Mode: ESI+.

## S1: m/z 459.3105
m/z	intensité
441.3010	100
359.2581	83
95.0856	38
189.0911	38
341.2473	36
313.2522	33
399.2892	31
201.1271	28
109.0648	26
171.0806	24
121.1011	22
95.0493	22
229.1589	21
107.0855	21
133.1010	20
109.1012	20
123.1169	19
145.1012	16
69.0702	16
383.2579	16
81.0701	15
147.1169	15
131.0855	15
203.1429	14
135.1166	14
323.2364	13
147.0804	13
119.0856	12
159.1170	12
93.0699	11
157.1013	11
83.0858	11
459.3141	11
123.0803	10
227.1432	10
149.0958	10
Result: The ion is C28H43O5+. Confidence 0.99. Retention 306 s.

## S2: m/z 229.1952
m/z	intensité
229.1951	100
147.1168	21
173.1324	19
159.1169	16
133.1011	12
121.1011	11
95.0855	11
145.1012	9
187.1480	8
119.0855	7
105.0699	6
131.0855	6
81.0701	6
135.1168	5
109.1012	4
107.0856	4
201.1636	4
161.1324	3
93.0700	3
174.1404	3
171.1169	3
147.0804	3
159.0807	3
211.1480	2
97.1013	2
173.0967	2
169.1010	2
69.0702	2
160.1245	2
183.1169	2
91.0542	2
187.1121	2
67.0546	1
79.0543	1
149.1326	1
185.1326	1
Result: The ion is C17H25+. Confidence 0.99. Retention 307 s.

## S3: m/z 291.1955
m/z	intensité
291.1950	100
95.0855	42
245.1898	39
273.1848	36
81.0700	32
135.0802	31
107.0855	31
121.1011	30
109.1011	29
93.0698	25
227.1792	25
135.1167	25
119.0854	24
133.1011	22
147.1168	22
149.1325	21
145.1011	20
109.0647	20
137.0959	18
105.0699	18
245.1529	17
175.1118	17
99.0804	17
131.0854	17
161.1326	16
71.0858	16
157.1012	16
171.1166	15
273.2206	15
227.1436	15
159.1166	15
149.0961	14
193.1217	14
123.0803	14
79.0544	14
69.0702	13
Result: The ion is C18H27O3+. Confidence 1.00. Retention 307 s.

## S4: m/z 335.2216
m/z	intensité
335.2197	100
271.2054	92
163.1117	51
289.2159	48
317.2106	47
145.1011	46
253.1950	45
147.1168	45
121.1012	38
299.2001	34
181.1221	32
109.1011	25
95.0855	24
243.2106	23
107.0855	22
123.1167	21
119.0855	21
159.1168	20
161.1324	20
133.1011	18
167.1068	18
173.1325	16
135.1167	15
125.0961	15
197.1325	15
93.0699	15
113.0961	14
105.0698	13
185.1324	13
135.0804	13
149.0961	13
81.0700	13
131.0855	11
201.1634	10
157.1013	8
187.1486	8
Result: Peaks explained: 271.2054 C19H27O+, 163.1117 C11H15O+. Ion C20H31O4+, likely [M+H]+ of C20H30O4; structure open. Confidence 0.95. Retention 309 s.
Chance of each structure for C20H30O4 [M+H]+: C=CC1(C)CC(O)C2(CCC3C(C)(C(=O)O)CCCC3(C)C2=O)C1 0.13 | CC1(C(=O)O)CCCC2(C)C3CCC4CC3(CCC12)CC4C(=O)O 0.06 | CC(C)C1=CC23CCC4C(C)(C(=O)O)CCCC4(C)C2CC1OO3 0.05 | CC1C(=O)C23CCC4C(C)(C(=O)O)CCCC4(C)C2(O)CCC1C3 0.04 | Agathic acid, C=C1CCC2C(C)(C(=O)O)CCCC2(C)C1CCC(C)=CC(=O)O 0.03 | other 0.69

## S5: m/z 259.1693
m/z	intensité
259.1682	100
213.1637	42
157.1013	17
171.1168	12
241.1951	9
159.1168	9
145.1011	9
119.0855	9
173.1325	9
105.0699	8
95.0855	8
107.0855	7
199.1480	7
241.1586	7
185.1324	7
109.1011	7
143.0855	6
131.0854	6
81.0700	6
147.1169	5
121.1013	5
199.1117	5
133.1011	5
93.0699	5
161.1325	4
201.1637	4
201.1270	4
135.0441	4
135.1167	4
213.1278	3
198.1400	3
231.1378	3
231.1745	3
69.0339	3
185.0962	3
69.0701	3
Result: The ion is C17H23O2+. Confidence 1.00. Retention 310 s.

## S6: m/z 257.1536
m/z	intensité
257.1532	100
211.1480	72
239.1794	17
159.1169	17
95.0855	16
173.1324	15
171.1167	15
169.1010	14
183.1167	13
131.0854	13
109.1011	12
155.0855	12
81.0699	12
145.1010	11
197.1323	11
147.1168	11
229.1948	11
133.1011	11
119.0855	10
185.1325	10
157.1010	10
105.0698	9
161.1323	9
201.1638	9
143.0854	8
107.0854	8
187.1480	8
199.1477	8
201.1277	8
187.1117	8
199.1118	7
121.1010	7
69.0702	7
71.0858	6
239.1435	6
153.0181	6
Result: The ion is C17H21O2+. Confidence 0.99. Retention 311 s.

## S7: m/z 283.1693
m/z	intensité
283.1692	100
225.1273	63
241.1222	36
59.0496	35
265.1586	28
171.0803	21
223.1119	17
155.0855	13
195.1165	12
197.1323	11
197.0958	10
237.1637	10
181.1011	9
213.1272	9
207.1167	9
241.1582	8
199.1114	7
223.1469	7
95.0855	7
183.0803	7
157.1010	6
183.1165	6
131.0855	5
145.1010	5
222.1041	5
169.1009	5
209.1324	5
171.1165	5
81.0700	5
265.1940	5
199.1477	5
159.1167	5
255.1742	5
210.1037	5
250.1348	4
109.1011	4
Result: Fragment formulas: 265.1586 C19H21O+, 241.1222 C16H17O2+, 225.1273 C16H17O+, 59.0496 C3H7O+. The ion is C19H23O2+. Confidence 1.00. Retention 312 s.

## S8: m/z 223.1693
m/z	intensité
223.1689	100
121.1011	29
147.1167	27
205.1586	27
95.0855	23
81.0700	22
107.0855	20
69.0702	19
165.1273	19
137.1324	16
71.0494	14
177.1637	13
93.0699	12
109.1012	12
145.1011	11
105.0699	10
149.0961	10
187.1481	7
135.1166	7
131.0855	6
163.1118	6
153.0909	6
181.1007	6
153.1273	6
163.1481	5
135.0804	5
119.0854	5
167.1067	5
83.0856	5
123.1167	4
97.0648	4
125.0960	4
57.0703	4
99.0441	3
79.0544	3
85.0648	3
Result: The ion is C14H23O2+. Confidence 1.00. Retention 312 s.

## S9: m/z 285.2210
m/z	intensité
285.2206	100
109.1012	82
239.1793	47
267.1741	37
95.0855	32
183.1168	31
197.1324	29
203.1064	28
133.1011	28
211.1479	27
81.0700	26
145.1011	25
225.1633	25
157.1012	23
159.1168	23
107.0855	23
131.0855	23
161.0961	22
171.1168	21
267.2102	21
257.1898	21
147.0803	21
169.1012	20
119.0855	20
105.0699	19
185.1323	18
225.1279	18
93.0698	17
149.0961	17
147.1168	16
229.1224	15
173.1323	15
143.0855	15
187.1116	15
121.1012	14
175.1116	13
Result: The ion is C20H29O+. Confidence 1.00. Retention 312 s.

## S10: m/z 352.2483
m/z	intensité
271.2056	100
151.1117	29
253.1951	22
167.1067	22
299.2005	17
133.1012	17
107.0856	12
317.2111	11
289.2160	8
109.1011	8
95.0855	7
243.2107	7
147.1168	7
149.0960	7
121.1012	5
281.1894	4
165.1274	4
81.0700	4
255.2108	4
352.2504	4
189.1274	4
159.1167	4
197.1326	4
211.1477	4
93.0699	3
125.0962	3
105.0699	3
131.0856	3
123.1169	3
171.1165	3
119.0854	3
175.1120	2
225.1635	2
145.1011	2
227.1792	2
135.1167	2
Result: Ion C20H34NO4+, likely [M+NH4]+ of C20H30O4; structure open. Confidence 0.99. Retention 313 s.

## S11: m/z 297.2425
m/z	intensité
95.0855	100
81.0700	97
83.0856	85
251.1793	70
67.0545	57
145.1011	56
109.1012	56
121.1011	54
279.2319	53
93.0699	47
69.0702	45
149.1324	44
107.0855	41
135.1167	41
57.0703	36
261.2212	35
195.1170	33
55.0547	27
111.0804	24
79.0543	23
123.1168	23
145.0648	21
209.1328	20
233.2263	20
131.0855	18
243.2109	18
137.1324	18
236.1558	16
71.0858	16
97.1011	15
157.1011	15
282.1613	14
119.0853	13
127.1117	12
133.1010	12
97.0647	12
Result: Fragment formulas: 279.2319 C18H31O2+, 109.1012 C8H13+, 95.0855 C7H11+, 83.0856 C6H11+, 81.0700 C6H9+, 67.0545 C5H7+. The ion is C18H33O3+. Confidence 1.00. Retention 314 s.

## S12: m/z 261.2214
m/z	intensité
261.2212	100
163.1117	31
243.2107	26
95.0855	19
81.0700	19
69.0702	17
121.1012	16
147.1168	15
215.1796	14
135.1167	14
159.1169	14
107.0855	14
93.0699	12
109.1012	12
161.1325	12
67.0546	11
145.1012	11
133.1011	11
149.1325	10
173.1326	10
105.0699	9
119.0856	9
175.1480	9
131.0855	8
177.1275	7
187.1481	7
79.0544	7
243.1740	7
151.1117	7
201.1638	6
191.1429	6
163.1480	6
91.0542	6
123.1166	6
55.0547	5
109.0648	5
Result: Peaks explained: 243.2107 C18H27+, 163.1117 C11H15O+, 95.0855 C7H11+, 81.0700 C6H9+. The ion is C18H29O+. Confidence 1.00. Retention 315 s.

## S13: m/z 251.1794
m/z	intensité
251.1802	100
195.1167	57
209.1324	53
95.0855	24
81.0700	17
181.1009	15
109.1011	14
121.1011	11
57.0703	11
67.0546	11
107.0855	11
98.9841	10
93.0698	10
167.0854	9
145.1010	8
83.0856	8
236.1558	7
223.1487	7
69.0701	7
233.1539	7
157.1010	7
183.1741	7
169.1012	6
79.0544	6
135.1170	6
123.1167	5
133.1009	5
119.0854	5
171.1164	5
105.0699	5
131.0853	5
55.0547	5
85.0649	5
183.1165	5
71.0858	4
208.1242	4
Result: The ion is C19H23+. Confidence 0.94. Retention 315 s.

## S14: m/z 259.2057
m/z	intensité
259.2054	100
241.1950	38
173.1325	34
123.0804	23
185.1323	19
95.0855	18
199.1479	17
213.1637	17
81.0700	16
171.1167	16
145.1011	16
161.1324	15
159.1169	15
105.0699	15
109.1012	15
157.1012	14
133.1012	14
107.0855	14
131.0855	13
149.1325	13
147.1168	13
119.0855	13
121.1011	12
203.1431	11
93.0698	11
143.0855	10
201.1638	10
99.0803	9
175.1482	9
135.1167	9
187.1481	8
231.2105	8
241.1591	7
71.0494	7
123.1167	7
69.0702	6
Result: Assigned ions: 241.1950 C18H25+, 185.1323 C14H17+, 123.0804 C8H11O+, 95.0855 C7H11+. The ion is C18H27O+. Confidence 1.00. Retention 317 s.

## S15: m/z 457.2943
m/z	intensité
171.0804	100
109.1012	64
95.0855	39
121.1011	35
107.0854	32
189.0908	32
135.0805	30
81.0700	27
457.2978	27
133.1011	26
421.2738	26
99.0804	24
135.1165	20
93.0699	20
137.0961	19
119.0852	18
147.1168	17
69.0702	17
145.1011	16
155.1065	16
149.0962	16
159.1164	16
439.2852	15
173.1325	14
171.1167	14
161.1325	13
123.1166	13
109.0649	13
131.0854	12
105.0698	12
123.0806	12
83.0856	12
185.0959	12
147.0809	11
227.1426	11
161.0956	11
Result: Assigned ions: 171.0804 C12H11O+, 109.1012 C8H13+, 107.0854 C8H11+, 95.0855 C7H11+. The ion is C28H41O5+. Confidence 1.00. Retention 317 s.

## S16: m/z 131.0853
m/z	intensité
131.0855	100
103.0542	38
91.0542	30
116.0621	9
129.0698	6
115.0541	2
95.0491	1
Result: The ion is C10H11+. Confidence 1.00. Retention 317 s.

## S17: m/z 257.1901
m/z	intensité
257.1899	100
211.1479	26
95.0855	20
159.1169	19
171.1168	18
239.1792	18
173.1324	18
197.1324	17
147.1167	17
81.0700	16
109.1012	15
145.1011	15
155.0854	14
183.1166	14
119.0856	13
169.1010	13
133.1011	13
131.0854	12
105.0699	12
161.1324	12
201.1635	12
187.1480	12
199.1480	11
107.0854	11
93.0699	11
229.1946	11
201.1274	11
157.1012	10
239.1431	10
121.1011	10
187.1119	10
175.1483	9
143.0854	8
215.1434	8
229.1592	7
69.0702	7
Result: Peaks explained: 211.1479 C16H19+, 95.0855 C7H11+. The ion is C18H25O+. Confidence 1.00. Retention 318 s.

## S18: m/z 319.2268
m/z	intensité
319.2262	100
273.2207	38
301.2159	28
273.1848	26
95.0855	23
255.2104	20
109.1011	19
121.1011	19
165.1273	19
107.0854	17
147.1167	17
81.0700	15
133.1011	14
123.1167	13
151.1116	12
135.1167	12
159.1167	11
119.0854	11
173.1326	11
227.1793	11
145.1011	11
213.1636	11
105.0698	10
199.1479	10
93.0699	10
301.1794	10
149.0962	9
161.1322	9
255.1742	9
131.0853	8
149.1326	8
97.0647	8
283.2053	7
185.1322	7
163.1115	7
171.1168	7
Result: The ion is C20H31O3+. Confidence 1.00. Retention 320 s.

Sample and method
Source given for the study: environmental samples
Instrument: Q Exactive
Study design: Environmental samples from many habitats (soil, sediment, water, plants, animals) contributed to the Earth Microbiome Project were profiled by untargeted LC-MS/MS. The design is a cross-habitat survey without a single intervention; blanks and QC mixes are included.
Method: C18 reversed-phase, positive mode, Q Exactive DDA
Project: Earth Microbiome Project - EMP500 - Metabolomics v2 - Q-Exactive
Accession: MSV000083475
